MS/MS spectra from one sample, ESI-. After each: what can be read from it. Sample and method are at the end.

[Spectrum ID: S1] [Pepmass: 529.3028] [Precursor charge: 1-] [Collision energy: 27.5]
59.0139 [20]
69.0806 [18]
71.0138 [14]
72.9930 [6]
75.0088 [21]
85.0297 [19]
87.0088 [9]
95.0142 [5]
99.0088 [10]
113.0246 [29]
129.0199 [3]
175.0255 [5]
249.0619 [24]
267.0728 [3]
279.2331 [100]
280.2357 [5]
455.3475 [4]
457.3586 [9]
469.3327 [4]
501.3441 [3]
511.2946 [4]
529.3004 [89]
The ion is C27H45O10-.
Fragment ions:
  59.0139 C2H3O2-
  71.0138 C3H3O2-
  72.9930 C2HO3-
  75.0088 C2H3O3-
  85.0297 C4H5O2-
  87.0088 C3H3O3-
  95.0142 C5H3O2-
  99.0088 C4H3O3-
  113.0246 C5H5O3-
  175.0255 C6H7O6-
  249.0619 C9H13O8-
  279.2331 C18H31O2-
  529.3004 C27H45O10- (precursor)

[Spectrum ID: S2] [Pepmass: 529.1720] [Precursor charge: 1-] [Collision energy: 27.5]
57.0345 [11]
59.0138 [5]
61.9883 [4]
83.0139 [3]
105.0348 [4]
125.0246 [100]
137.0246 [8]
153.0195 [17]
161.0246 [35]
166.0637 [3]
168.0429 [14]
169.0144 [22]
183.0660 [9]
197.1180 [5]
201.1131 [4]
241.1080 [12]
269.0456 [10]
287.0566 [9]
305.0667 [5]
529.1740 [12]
C27H29O11-; most likely C27H30O11 as [M-H]-. No structure assigned.
Fragment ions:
  57.0345 C3H5O-
  59.0138 C2H3O2-
  105.0348 C7H5O-
  125.0246 C6H5O3-
  137.0246 C7H5O3-
  153.0195 C7H5O4-
  161.0246 C9H5O3-
  168.0429 C8H8O4-•
  169.0144 C7H5O5-
  183.0660 C9H11O4-
  197.1180 C11H17O3-
  201.1131 C10H17O4-
  241.1080 C12H17O5-
  269.0456 C15H9O5-
  287.0566 C15H11O6-
  305.0667 C15H13O7-
  529.1740 C27H29O11- (precursor)

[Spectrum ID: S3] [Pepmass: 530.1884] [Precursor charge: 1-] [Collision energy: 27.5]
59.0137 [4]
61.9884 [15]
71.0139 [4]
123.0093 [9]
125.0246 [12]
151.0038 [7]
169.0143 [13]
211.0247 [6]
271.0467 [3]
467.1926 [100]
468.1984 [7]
Formula only (level 4): ion C23H32NO13-; adduct uncertain.
Fragment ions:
  59.0137 C2H3O2-
  71.0139 C3H3O2-
  125.0246 C6H5O3-
  169.0143 C7H5O5-
  211.0247 C9H7O6-

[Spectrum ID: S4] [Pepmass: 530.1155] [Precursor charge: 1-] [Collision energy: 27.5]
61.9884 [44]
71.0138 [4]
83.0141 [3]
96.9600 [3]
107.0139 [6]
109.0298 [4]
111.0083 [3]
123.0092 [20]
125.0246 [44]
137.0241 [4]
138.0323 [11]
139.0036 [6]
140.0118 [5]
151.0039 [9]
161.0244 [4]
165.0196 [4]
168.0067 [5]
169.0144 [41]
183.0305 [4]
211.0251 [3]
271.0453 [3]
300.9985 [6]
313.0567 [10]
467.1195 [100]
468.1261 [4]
Formula only (level 4): ion C21H24NO15-; adduct uncertain.
Fragment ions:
  125.0246 C6H5O3-
  138.0323 C7H6O3-•
  169.0144 C7H5O5-
  183.0305 C8H7O5-
  313.0567 C13H13O9-

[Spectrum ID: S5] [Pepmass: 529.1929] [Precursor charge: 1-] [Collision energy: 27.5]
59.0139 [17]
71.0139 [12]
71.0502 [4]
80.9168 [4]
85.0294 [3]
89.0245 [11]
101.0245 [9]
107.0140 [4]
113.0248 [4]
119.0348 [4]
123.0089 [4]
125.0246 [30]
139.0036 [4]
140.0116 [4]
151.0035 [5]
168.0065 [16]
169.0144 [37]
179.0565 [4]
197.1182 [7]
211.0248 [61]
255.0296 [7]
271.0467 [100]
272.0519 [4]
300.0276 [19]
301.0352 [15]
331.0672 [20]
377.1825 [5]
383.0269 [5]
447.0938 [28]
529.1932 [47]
C24H33O13-; most likely C24H34O13 as [M-H]-. No structure assigned.
Fragment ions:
  59.0139 C2H3O2-
  71.0139 C3H3O2-
  71.0502 C4H7O-
  89.0245 C3H5O3-
  101.0245 C4H5O3-
  119.0348 C4H7O4-
  125.0246 C6H5O3-
  168.0065 C7H4O5-•
  169.0144 C7H5O5-
  179.0565 C6H11O6-
  197.1182 C11H17O3-
  211.0248 C9H7O6-
  271.0467 C11H11O8-
  331.0672 C13H15O10-
  377.1825 C17H29O9-
  529.1932 C24H33O13- (precursor)

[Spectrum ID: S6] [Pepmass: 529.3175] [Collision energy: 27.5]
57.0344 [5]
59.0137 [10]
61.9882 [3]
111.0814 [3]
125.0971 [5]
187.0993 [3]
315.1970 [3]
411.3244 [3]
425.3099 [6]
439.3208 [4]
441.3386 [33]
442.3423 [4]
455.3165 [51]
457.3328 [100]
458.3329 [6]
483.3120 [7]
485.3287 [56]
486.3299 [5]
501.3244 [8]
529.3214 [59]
Unknown.

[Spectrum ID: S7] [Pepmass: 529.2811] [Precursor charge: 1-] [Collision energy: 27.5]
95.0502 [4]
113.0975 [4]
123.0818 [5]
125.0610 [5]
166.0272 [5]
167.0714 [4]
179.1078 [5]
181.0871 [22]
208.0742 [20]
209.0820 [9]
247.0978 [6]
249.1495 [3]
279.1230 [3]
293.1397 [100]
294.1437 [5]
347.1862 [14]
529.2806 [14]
The ion is C30H41O8-.
Candidates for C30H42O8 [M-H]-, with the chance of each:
  14% Cc1cc(C(CC(=O)O)C(O)(CO)C(CC(=O)O)c2cc(C)c(O)c(C(C)(C)C)c2)cc(C(C)(C)C)c1O
  86% not listed
Fragment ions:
  95.0502 C6H7O-
  113.0975 C7H13O-
  123.0818 C8H11O-
  125.0610 C7H9O2-
  179.1078 C11H15O2-
  181.0871 C10H13O3-
  208.0742 C11H12O4-•
  209.0820 C11H13O4-
  247.0978 C14H15O4-
  293.1397 C16H21O5-
  347.1862 C20H27O5-
  529.2806 C30H41O8- (precursor)

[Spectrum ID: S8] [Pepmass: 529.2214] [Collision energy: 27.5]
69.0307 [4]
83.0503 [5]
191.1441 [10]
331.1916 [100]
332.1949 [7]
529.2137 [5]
Unassigned.

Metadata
Organism listed for the study: Callistemon rigidus
Mass spectrometer: Q Exactive
Title: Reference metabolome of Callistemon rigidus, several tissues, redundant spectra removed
